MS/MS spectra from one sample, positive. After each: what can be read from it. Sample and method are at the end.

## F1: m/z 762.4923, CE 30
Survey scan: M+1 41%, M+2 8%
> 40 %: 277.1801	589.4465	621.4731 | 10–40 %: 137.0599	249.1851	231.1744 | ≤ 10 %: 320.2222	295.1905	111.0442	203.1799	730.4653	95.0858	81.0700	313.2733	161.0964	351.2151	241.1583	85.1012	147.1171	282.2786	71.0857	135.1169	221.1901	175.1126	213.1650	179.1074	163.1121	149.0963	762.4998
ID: Composition C39H73NO11P+; not identified further. Likely class: Glycerophospholipids. Another ion of the same compound would help confirm this. Estimated probability 0.95. Elutes at 3.3 min.
Peak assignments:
- 81.0700 = C6H9+
- 95.0858 = C7H11+
- 111.0442 = C6H7O2+
- 137.0599 = C8H9O2+
- 203.1799 = C15H23+
- 231.1744 = C16H23O+
- 249.1851 = C16H25O2+
- 277.1801 = C17H25O3+
- 295.1905 = C17H27O4+
- 320.2222 = C19H30NO3+
- 589.4465 = C36H61O6+
- 621.4731 = C37H65O7+
- 730.4653 = C38H69NO10P+
- 762.4998 = C39H73NO11P+ (precursor)

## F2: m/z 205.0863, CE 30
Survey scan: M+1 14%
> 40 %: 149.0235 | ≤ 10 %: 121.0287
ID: Composition C12H13O3+; not identified further. Estimated probability 0.98. Elutes at 3.2 min.
Peak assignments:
- 149.0235 = C8H5O3+

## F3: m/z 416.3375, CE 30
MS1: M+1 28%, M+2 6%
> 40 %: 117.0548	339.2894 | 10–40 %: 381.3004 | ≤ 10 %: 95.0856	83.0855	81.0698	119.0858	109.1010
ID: Composition C23H46NO5+; not identified further. Likely class: Glycerolipids. Estimated probability 1.00. Elutes at 3.2 min.
Peak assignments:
- 117.0548 = C5H9O3+
- 339.2894 = C21H39O3+
- 381.3004 = C23H41O4+

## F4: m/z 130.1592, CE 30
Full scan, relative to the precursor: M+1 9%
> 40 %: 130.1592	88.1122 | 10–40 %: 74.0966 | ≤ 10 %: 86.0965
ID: Composition C8H20N+; not identified further. Likely class: Organonitrogen compounds. Estimated probability 1.00. Elutes at 3.2 min.
Peak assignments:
- 74.0966 = C4H12N+
- 88.1122 = C5H14N+
- 130.1592 = C8H20N+ (precursor)

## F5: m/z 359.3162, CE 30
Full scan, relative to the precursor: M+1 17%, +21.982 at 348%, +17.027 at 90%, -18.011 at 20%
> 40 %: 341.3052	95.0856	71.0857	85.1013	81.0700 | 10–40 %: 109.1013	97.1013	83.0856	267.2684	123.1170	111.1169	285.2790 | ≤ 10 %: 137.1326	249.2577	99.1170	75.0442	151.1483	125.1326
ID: C21H42O4, [M+H]+: MG 18:0 or an isomer (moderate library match). Branching and the place of the chain on the backbone are not determined. Class: monoacylglycerol. Elutes at 3.3 min.
Peak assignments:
- 71.0857 = C5H11+
- 75.0442 = C3H7O2+
- 81.0700 = C6H9+
- 83.0856 = C6H11+
- 85.1013 = C6H13+
- 95.0856 = C7H11+
- 97.1013 = C7H13+
- 99.1170 = C7H15+
- 109.1013 = C8H13+
- 111.1169 = C8H15+
- 125.1326 = C9H17+
- 137.1326 = C10H17+
- 151.1483 = C11H19+
- 249.2577 = C18H33+
- 267.2684 = C18H35O+
- 285.2790 = C18H37O2+
- 341.3052 = C21H41O3+

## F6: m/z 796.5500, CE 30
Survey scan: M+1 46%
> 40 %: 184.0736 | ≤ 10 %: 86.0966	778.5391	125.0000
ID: C44H79NO9P+; most likely C44H78NO9P as [M+H]+. No structure assigned. Likely class: Glycerophospholipids. Estimated probability 0.96. Elutes at 3.2 min.
Peak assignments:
- 86.0966 = C5H12N+
- 184.0736 = C5H15NO4P+
- 778.5391 = C44H77NO8P+

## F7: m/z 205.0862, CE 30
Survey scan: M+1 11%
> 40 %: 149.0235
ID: Composition C12H13O3+; not identified further. May be an in-source fragment. Estimated probability 0.97. Elutes at 3.3 min.
Peak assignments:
- 149.0235 = C8H5O3+

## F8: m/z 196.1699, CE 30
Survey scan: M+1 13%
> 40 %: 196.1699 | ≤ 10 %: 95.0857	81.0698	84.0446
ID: Composition C12H22NO+; not identified further. Estimated probability 1.00. Elutes at 3.2 min.
Peak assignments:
- 81.0698 = C6H9+
- 84.0446 = C4H6NO+
- 95.0857 = C7H11+
- 196.1699 = C12H22NO+ (precursor)

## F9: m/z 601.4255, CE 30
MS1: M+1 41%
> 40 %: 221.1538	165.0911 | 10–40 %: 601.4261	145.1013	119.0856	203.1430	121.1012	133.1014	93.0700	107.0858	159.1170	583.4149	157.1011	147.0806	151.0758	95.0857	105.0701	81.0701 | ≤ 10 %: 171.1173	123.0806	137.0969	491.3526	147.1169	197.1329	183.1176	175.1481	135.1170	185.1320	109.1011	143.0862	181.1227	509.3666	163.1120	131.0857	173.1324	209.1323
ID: Composition C40H57O4+; not identified further. Likely class: Prenol lipids. Estimated probability 1.00. Elutes at 3.3 min.
Peak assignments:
- 81.0701 = C6H9+
- 93.0700 = C7H9+
- 95.0857 = C7H11+
- 105.0701 = C8H9+
- 107.0858 = C8H11+
- 109.1011 = C8H13+
- 119.0856 = C9H11+
- 123.0806 = C8H11O+
- 131.0857 = C10H11+
- 133.1014 = C10H13+
- 137.0969 = C9H13O+
- 143.0862 = C11H11+
- 145.1013 = C11H13+
- 147.0806 = C10H11O+
- 147.1169 = C11H15+
- 151.0758 = C9H11O2+
- 157.1011 = C12H13+
- 159.1170 = C12H15+
- 163.1120 = C11H15O+
- 165.0911 = C10H13O2+
- 171.1173 = C13H15+
- 173.1324 = C13H17+
- 175.1481 = C13H19+
- 181.1227 = C11H17O2+
- 183.1176 = C14H15+
- 185.1320 = C14H17+
- 197.1329 = C15H17+
- 203.1430 = C14H19O+
- 209.1323 = C16H17+
- 221.1538 = C14H21O2+
- 491.3526 = C33H47O3+
- 583.4149 = C40H55O3+
- 601.4261 = C40H57O4+ (precursor)

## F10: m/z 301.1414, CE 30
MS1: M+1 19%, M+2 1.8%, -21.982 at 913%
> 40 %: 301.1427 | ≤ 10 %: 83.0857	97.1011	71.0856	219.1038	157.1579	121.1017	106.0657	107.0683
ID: Composition C16H22NaO4+; not identified further. Likely class: Benzene and substituted derivatives. Another ion of the same compound would help confirm this. Estimated probability 0.98. Elutes at 3.2 min.
Peak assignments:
- 71.0856 = C5H11+
- 83.0857 = C6H11+
- 97.1011 = C7H13+
- 301.1427 = C16H22NaO4+ (precursor)

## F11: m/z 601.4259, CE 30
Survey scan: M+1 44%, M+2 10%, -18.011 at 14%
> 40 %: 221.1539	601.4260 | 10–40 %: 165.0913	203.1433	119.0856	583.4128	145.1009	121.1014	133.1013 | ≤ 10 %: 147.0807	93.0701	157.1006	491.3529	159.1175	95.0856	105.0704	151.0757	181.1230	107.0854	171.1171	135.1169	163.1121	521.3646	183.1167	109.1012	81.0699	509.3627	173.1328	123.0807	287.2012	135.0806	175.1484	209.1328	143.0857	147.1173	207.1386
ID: Composition C40H57O4+; not identified further. Likely class: Prenol lipids. Estimated probability 1.00. Elutes at 3.2 min.
Peak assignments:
- 81.0699 = C6H9+
- 93.0701 = C7H9+
- 95.0856 = C7H11+
- 105.0704 = C8H9+
- 107.0854 = C8H11+
- 109.1012 = C8H13+
- 119.0856 = C9H11+
- 123.0807 = C8H11O+
- 133.1013 = C10H13+
- 135.0806 = C9H11O+
- 143.0857 = C11H11+
- 145.1009 = C11H13+
- 147.0807 = C10H11O+
- 147.1173 = C11H15+
- 151.0757 = C9H11O2+
- 157.1006 = C12H13+
- 159.1175 = C12H15+
- 163.1121 = C11H15O+
- 165.0913 = C10H13O2+
- 171.1171 = C13H15+
- 173.1328 = C13H17+
- 175.1484 = C13H19+
- 181.1230 = C11H17O2+
- 183.1167 = C14H15+
- 203.1433 = C14H19O+
- 207.1386 = C13H19O2+
- 209.1328 = C16H17+
- 221.1539 = C14H21O2+
- 287.2012 = C19H27O2+
- 491.3529 = C33H47O3+
- 509.3627 = C33H49O4+
- 521.3646 = C34H49O4+
- 601.4260 = C40H57O4+ (precursor)

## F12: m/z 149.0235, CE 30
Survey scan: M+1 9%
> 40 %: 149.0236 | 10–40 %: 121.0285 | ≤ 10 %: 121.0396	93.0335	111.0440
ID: Composition C8H5O3+; not identified further. Estimated probability 1.00. Elutes at 3.2 min.
Peak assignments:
- 93.0335 = C6H5O+
- 121.0285 = C7H5O2+
- 149.0236 = C8H5O3+ (precursor)

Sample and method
Species: Arabidopsis thaliana
MS platform: Thermo Q Exactive HF hybrid Orbitrap
Sample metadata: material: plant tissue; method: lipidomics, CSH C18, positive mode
Study: Arabidopsis Nit1 knockout metabolomics
